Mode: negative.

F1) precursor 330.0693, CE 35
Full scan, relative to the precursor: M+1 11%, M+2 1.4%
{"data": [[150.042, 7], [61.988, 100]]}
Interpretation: Precursor ion composition C10H12N5O8-; no structure assigned. Retention 3.9 min.

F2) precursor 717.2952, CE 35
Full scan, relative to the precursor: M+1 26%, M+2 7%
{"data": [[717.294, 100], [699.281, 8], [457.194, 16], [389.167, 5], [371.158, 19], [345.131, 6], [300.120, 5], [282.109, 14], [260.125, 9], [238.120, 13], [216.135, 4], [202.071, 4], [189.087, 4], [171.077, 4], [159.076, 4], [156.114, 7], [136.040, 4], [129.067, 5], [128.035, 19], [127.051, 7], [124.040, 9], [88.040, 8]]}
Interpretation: The ion is C29H45N6O15-. Likely class: Carboxylic acids and derivatives. Estimated probability 0.94. Retention 5.2 min.

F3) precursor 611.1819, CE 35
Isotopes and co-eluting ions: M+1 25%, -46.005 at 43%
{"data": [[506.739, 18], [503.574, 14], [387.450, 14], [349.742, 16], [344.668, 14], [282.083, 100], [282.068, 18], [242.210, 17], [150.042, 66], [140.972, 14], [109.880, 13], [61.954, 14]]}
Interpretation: The ion is C21H27N10O12-. This ion alone may not settle the call. Estimated probability 0.95. Retention 4.0 min.

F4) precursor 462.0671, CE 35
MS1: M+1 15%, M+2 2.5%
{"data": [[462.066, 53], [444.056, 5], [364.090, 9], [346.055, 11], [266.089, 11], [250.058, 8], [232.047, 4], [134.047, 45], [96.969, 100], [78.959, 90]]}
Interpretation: [M-H]- of C14H18N5O11P: N(6)-(1,2-dicarboxyethyl)-AMP, O=C(O)CC(Nc1ncnc2c1ncn2C1OC(COP(=O)(O)O)C(O)C1O)C(=O)O. Likely class: Purine nucleotides. Estimated probability 0.93. Retention 4.2 min.
Possible structures for C14H18N5O11P [M-H]- (probability): N(6)-(1,2-dicarboxyethyl)-AMP, O=C(O)CC(Nc1ncnc2c1ncn2C1OC(COP(=O)(O)O)C(O)C1O)C(=O)O 93% | other 7%

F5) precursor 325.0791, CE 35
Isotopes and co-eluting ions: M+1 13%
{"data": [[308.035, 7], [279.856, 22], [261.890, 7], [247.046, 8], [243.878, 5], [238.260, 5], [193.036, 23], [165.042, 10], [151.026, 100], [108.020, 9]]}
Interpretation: C12H13N4O7-; most likely C12H14N4O7 as [M-H]-. No structure assigned. Estimated probability 0.93. Retention 5.0 min.
Possible structures for C12H14N4O7 [M-H]- (probability): CC(=O)OCC1OC(n2cnc3c(=O)[nH]c(=O)[nH]c32)C(O)C1O 49% | other 51%

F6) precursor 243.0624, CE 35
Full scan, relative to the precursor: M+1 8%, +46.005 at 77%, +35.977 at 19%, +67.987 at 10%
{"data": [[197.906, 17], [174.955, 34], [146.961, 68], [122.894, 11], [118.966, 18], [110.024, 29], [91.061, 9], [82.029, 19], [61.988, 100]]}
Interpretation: The ion is C9H11N2O6-. Estimated probability 0.97. Retention 2.5 min.

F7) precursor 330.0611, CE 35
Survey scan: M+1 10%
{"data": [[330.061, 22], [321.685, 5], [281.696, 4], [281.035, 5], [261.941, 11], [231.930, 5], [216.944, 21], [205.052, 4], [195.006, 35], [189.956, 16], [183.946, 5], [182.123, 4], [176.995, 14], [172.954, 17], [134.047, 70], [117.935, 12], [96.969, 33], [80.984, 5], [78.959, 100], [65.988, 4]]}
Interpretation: The ion is C10H13N5O6P-. Likely class: Purine nucleotides. Estimated probability 1.00. Retention 2.2 min.

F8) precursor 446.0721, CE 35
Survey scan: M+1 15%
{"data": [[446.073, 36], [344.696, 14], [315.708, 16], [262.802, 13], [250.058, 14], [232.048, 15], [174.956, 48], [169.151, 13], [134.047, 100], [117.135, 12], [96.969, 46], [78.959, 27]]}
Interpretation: C14H17N5O10P-; most likely C14H18N5O10P as [M-H]-. No structure assigned. Estimated probability 0.97. Retention 4.5 min.
Possible structures for C14H18N5O10P [M-H]- (probability): O=C(O)CC(Nc1ncnc2c1ncn2C1CC(O)C(COP(=O)(O)O)O1)C(=O)O (in silico) 18% | other 82%

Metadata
Source: Vibrio cholerae
Instrument: Thermo Fusion Orbitrap
Study design: Vibrio cholerae wild type and mutants lacking (p)ppGpp synthesis/hydrolysis genes and/or dksA were profiled by untargeted metabolomics to understand increased beta-lactam sensitivity. Mutant metabolomes are compared with the wild type N16961 to find changes in cell wall and membrane metabolites.
Method: rp neg
Strain: N16961 background
Material: bacterial cells
This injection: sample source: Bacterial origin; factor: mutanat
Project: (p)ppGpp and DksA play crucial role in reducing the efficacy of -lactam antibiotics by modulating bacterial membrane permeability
